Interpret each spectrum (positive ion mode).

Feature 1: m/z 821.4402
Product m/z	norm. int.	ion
169.137	53
215.142	98	C15H19O+
272.163	44
338.137	45
385.246	34
409.209	52
437.204	100
438.209	24
550.287	43
607.309	32
-> Ion C38H61N8O12+, likely [M+H]+ of C38H60N8O12; structure open. Class: Polypeptides. Retention 216 s.
Possible structures for C38H60N8O12 [M+H]+ (probability): CC(C)CC(NC(=O)C(NC(=O)C1CCCN1C(=O)C(CCC(=O)O)NC(=O)C1CCC(=O)N1)C(C)C)C(=O)NCC(=O)N1CCCC1C(=O)NC(C(=O)O)C(C)C (in silico), p=20%; not listed, p=80%

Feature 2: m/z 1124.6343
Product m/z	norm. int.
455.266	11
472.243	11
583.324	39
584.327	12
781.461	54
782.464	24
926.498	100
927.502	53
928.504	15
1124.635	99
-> Not annotated. Retention 227 s.

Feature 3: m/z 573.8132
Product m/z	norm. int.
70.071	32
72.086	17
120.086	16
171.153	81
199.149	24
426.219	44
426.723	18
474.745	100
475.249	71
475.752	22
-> No annotation. Retention 228 s.

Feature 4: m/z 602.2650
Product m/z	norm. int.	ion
70.072	15
116.075	25
167.087	12	C13H11+
217.136	100	C10H21N2OS+
218.140	19
245.131	50
263.142	16
340.134	43	C15H22N3O4S+
360.195	20
459.208	15
-> Ion C29H40N5O7S+, likely [M+H]+ of C29H39N5O7S; structure open. Retention 231 s.
Possible structures for C29H39N5O7S [M+H]+ (probability): CSCCC(NC(=O)C1CCC(=O)N1)C(=O)N1CCCC1C(=O)NC(Cc1ccccc1)C(=O)N1CCCC1C(=O)O (in silico), p=22%; not listed, p=78%

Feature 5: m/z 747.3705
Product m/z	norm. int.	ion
116.075	10
233.132	100	C18H17+
234.136	11
261.126	45
262.131	9
279.137	11
372.193	13	C20H26N3O4+
376.188	44
377.192	9
469.244	16
-> Ion C39H51N6O9+, likely [M+H]+ of C39H50N6O9; structure open. Class: Polypeptides. Retention 240 s.

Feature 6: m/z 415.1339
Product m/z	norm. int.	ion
171.048	78	C8H11O2S+
172.051	8
181.068	9	C10H13OS+
182.065	5
199.079	100	C10H15O2S+
200.082	12
210.082	3
228.066	3
239.120	5
256.099	14
-> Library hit: nafcillin; C21H22N2O5S; [M+H]+; CCOc1ccc2ccccc2c1C(=O)NC1C(=O)N2C1SC(C)(C)C2C(=O)O. Class: Organic acids and derivatives / Carboxylic acids and derivatives. Retention 284 s.

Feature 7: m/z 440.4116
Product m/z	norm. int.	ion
85.071	5
102.096	12
123.121	5
283.266	67	C18H35O2+
284.268	13
300.292	15	C18H38NO2+
340.324	100	C21H42NO2+
341.327	27
384.348	4	C23H46NO3+ (loss of C4H8)
440.411	59	precursor
-> Ion C27H54NO3+, likely [M+H]+ of C27H53NO3; structure open. Retention 357 s.
Possible structures for C27H53NO3 [M+H]+ (probability): CCCCCCCCCCCCCCCC(=O)OCCN1C(C)(C)CC(O)CC1(C)C (in silico), p=20%; not listed, p=80%

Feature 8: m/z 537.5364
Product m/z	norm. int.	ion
133.091	4
281.297	21	C18H37N2+
282.281	100	C18H36NO+
283.286	18
299.309	35
300.309	8
537.532	7	precursor
-> Ion C34H69N2O2+, likely [M+H]+ of C34H68N2O2; structure open. Class: Fatty Acyls. Retention 421 s.
Possible structures for C34H68N2O2 [M+H]+ (probability): N-[2-(hexadecanoylamino)ethyl]hexadecanamide, CCCCCCCCCCCCCCCC(=O)NCCNC(=O)CCCCCCCCCCCCCCC, p=60%; not listed, p=40%

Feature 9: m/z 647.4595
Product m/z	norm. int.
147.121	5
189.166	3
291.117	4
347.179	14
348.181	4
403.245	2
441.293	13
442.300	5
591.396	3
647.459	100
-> Unknown. Retention 460 s.

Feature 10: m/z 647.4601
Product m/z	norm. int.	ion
147.120	6
157.125	3
189.168	5
291.114	5	C16H20O3P+
347.180	11
403.237	4	C24H36O3P+
441.295	16
623.934	4
645.491	8
647.457	100	precursor
-> Ion C42H64O3P+, likely [M+H]+ of C42H63O3P; structure open. Class: Benzene and substituted derivatives. Retention 483 s.
Possible structures for C42H63O3P [M+H]+ (probability): Irgafos 168, CC(C)(C)c1ccc(OP(Oc2ccc(C(C)(C)C)cc2C(C)(C)C)Oc2ccc(C(C)(C)C)cc2C(C)(C)C)c(C(C)(C)C)c1, p=30%; tris(3,5-ditert-butylphenyl) phosphite, CC(C)(C)c1cc(OP(Oc2cc(C(C)(C)C)cc(C(C)(C)C)c2)Oc2cc(C(C)(C)C)cc(C(C)(C)C)c2)cc(C(C)(C)C)c1, p=5%; not listed, p=65%

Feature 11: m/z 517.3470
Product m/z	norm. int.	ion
190.905	4
251.050	41
252.057	8
307.112	64	C16H20O4P+
308.112	15
363.174	100	C20H28O4P+
364.178	25
419.238	22	C24H36O4P+ (loss of C7H14)
420.238	7
515.353	40
-> Ion C31H50O4P+, likely [M+H]+ of C31H49O4P; structure open. Class: Organic phosphoric acids and derivatives. Retention 499 s.
Possible structures for C31H49O4P [M+H]+ (probability): CC(C)OP(=O)(Oc1ccc(C(C)(C)C)cc1C(C)(C)C)Oc1ccc(C(C)(C)C)cc1C(C)(C)C (in silico), p=14%; CCCOP(=O)(Oc1ccc(C(C)(C)C)cc1C(C)(C)C)Oc1ccc(C(C)(C)C)cc1C(C)(C)C (in silico), p=6%; not listed, p=80%

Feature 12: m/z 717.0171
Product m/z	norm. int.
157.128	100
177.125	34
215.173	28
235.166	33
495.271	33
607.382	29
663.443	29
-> Formula only (level 4): C22H18BrFN8O14, [M+H]+. Retention 502 s.

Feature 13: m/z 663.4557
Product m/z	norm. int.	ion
439.205	29	C26H32O4P+
440.209	10
495.268	100	C30H40O4P+
496.272	32
497.275	8
551.329	78	C34H48O4P+
552.333	29
607.394	39	C38H56O4P+ (loss of C4H8)
608.396	18
663.455	16	precursor
-> Level 2: Tris(2,4-di-tert-butylphenyl)phosphate | C42H63O4P | [M+H]+ | O(c1ccc(C(C)(C)C)cc1C(C)(C)C)P(=O)(Oc1ccc(C(C)(C)C)cc1C(C)(C)C)Oc1ccc(C(C)(C)C)cc1C(C)(C)C. Compound class: Organic acids and derivatives > Organic phosphoric acids and derivatives. Retention 509 s.

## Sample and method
Sample origin: Staphylococcus aureus
Instrument: maXis
Preparation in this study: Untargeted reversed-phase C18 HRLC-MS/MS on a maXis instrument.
Sample metadata: method: RP-C18 untargeted HRLC-MS/MS, maXis; medium: CA-MHB
Title: UCSD U01 iARM Set01 COM01 CA-MHB Metabolomics Untargeted RP-C18
